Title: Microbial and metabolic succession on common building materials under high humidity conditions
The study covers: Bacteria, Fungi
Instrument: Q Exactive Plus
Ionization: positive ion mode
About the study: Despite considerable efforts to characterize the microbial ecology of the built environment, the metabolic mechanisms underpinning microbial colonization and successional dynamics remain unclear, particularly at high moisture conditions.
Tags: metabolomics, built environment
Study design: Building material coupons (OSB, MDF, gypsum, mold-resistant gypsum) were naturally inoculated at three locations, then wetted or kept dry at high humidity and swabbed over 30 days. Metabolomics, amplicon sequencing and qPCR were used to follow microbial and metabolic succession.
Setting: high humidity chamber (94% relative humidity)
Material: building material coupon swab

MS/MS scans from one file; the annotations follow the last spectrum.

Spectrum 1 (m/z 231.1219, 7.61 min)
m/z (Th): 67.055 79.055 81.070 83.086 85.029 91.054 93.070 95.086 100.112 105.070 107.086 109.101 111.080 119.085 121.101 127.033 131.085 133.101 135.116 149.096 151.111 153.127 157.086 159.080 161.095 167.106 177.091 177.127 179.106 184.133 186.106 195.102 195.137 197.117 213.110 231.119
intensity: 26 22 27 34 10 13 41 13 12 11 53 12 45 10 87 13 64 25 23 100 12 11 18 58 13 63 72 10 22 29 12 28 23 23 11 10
ion: [C5H7+] [C6H7+] [C6H9+] [C6H11+] [C4H5O2+] [C7H7+] [C7H9+] [C7H11+] - [C8H9+] [C8H11+] [C8H13+] [C7H11O+] [C9H11+] [C9H13+] - [C10H11+] [C10H13+] [C10H15+] [C10H13O+] [C10H15O+] [C10H17O+] [C8H13O3+] [C11H11O+] - [C10H15O2+] [C11H13O2+] - - - - [C11H15O3+] - - - -
Spectrum 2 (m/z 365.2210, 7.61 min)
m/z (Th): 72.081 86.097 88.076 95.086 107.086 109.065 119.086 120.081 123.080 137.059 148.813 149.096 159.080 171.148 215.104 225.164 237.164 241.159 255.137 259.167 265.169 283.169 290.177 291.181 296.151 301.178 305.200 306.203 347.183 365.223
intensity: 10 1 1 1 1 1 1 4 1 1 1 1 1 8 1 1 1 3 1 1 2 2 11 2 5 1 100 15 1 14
ion: [C4H10N+] - - - - - - [C8H10N+] - - - - - [C9H19N2O+] - - - - - - - - [C20H22N2+•] - - - [C21H25N2+] - - [C23H29N2O2+ (precursor)]
Spectrum 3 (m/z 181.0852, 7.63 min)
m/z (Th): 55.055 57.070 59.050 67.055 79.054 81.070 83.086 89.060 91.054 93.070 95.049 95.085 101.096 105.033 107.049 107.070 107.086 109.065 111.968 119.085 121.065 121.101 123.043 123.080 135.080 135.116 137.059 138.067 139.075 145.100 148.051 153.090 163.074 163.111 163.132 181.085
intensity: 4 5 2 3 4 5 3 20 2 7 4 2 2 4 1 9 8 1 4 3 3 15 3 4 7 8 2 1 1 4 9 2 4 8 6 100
ion: [C4H7+] [C4H9+] [C3H7O+] [C5H7+] [C6H7+] [C6H9+] [C6H11+] [C4H9O2+] [C7H7+] [C7H9+] [C6H7O+] [C7H11+] - [C7H5O+] [C7H7O+] - [C8H11+] [C7H9O+] - [C9H11+] [C8H9O+] - [C7H7O2+] [C8H11O+] [C9H11O+] - [C8H9O2+] - [C8H11O2+] - [C9H8O2+•] [C9H13O2+] [C10H11O2+] - - [C10H13O3+ (precursor)]
Spectrum 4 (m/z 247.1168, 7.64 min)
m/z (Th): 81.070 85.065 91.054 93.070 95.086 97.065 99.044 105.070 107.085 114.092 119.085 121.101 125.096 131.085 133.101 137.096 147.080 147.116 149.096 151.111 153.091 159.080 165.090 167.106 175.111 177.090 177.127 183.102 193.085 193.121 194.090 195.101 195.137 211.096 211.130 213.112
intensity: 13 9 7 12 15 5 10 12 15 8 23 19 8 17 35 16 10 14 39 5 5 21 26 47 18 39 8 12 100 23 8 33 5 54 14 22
ion: [C6H9+] [C5H9O+] [C7H7+] [C7H9+] [C7H11+] [C6H9O+] [C5H7O2+] [C8H9+] [C8H11+] - [C9H11+] [C9H13+] [C8H13O+] [C10H11+] [C10H13+] [C9H13O+] [C10H11O+] - [C10H13O+] [C10H15O+] [C9H13O2+] - [C10H13O2+] [C10H15O2+] - - - [C10H15O3+] [C11H13O3+] - - - - [C11H15O4+] - -
Spectrum 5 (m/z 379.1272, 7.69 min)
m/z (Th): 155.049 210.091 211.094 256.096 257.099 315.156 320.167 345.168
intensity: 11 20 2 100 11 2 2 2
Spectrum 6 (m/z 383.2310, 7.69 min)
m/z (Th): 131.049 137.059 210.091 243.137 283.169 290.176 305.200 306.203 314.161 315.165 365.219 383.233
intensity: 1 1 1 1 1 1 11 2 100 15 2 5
ion: - - - - - - [C21H25N2+] - [C18H22N2O3+•] - - [C23H31N2O3+ (precursor)]
Spectrum 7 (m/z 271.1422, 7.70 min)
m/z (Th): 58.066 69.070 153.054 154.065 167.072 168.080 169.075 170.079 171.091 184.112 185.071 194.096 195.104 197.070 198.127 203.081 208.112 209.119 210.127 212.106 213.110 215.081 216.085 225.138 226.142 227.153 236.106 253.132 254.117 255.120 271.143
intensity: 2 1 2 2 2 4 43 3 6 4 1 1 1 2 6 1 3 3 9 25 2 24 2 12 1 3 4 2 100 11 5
ion: - - - - - [C12H10N+] [C11H9N2+] - [C11H11N2+] [C13H14N+] - - - - [C14H16N+] - - - [C15H16N+] [C14H14NO+] - [C12H11N2O2+] - [C15H17N2+] - - - - [C16H16NO2+] - [C16H19N2O2+ (precursor)]
Spectrum 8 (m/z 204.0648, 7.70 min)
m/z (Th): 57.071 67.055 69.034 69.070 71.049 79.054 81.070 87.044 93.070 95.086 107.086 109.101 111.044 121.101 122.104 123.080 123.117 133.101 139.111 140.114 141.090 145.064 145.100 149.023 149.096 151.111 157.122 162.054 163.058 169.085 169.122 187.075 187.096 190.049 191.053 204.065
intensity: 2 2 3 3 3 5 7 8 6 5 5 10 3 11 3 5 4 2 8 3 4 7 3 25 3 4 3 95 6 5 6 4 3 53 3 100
ion: - - - - - [C6H7+] - - - - - - - - - - - - - - - [C10H9O+] - [C8H5O3+] - - - [C9H8NO2+] - - - - - [C10H8NO3+] - [C11H10NO3+ (precursor)]
Spectrum 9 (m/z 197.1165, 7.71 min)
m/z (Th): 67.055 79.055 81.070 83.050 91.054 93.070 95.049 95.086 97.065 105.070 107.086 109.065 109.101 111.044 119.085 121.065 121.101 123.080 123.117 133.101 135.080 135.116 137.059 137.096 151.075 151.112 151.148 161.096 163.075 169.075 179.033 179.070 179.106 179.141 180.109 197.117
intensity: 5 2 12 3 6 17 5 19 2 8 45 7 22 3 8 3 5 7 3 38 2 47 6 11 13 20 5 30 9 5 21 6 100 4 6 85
ion: - [C6H7+] [C6H9+] [C5H7O+] [C7H7+] [C7H9+] [C6H7O+] [C7H11+] - [C8H9+] [C8H11+] [C7H9O+] [C8H13+] - [C9H11+] [C8H9O+] - [C8H11O+] [C9H15+] [C10H13+] [C9H11O+] [C10H15+] [C8H9O2+] [C9H13O+] [C9H11O2+] [C10H15O+] - [C11H13O+] - - - - [C11H15O2+] - - [C11H17O3+ (precursor)]
Spectrum 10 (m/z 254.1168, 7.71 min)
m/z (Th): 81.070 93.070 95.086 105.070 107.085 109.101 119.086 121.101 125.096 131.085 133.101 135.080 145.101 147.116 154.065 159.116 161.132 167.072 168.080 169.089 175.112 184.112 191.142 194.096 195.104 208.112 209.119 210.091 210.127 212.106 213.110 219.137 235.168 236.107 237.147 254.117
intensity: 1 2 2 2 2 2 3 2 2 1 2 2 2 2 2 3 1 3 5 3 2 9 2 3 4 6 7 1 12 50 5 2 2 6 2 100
ion: - - - [C8H9+] - - [C9H11+] - - - [C10H13+] - - - [C11H8N+] - - - [C12H10N+] - - [C13H14N+] - [C14H12N+] - [C15H14N+] - - [C15H16N+] [C14H14NO+] - - - [C16H14NO+] - [C16H16NO2+ (precursor)]
Spectrum 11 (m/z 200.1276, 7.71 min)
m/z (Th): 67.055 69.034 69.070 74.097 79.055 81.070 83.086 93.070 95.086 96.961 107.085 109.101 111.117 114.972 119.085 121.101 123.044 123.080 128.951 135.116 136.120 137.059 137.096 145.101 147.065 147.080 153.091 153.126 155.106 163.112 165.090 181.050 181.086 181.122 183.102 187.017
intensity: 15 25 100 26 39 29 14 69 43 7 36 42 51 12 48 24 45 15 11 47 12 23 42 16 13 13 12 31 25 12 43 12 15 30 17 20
ion: [C5H7+] [C4H5O+] [C5H9+] - [C6H7+] [C6H9+] [C6H11+] [C7H9+] [C7H11+] - [C8H11+] [C8H13+] [C8H15+] - [C9H11+] [C9H13+] [C7H7O2+] [C8H11O+] - - - [C8H9O2+] [C9H13O+] - - [C10H11O+] [C9H13O2+] - [C9H15O2+] - [C10H13O2+] - - - [C10H15O3+] -
Spectrum 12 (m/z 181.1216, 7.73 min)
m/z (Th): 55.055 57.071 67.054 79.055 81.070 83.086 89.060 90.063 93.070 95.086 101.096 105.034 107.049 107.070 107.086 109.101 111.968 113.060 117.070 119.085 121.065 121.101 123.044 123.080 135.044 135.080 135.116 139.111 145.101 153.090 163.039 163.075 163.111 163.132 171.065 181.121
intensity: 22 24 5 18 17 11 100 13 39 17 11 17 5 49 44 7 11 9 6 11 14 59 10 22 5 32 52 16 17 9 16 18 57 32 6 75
ion: [C4H7+] [C4H9+] [C5H7+] [C6H7+] [C6H9+] [C6H11+] - - [C7H9+] [C7H11+] [C6H13O+] - [C7H7O+] - [C8H11+] [C8H13+] - [C6H9O2+] [C9H9+] [C9H11+] [C8H9O+] [C9H13+] [C7H7O2+] [C8H11O+] - [C9H11O+] [C10H15+] [C9H15O+] [C11H13+] [C9H13O2+] - - [C11H15O+] - - [C11H17O2+ (precursor)]

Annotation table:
1 (231.1219): Likely formula C11H18O5 ([M+H]+, ion C11H19O5+). (p = 0.95)
2 (365.2210): The ion is C23H29N2O2+. (p = 0.99)
3 (181.0852): The ion is C10H13O3+. (p = 1.00)
4 (247.1168): Likely formula C11H18O6 ([M+H]+, ion C11H19O6+).
5 (379.1272): Not annotated.
6 (383.2310): Likely formula C23H30N2O3 ([M+H]+, ion C23H31N2O3+). (p = 0.87).
Possible structures for C23H30N2O3 [M+H]+ (probability): C=CC(C)(C)c1[nH]c2cccc3c2c1CC1N(C)CC(C)C(OC(C)=O)C31O (in silico) (17%); none of these (83%)
7 (271.1422): Likely formula C16H18N2O2 ([M+H]+, ion C16H19N2O2+).
Possible structures for C16H18N2O2 [M+H]+ (probability): clavicipitic acid, CC(C)=CC1NC(C(=O)O)Cc2c[nH]c3cccc1c23 (24%); CC1=CCc2cccc3[nH]cc(c23)CC(C(=O)O)NC1 (5%); CC(C)=CCc1cccc2c(CC(=N)C(=O)O)c[nH]c12 (in silico) (5%); C=C(C)C=Cc1cccc2[nH]cc(CC(N)C(=O)O)c12 (4%); none of these (62%)
8 (204.0648): The ion is C11H10NO3+.
9 (197.1165): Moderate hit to Loliolide, O1C(=O)C=C2C(C)(C)CC(O)CC12C; C11H16O3 as [M+H]+. The formula is firmer than the structure.
10 (254.1168): The ion is C16H16NO2+.
11 (200.1276): The ion is C10H18NO3+. (p = 1.00)
12 (181.1216): The ion is C11H17O2+.
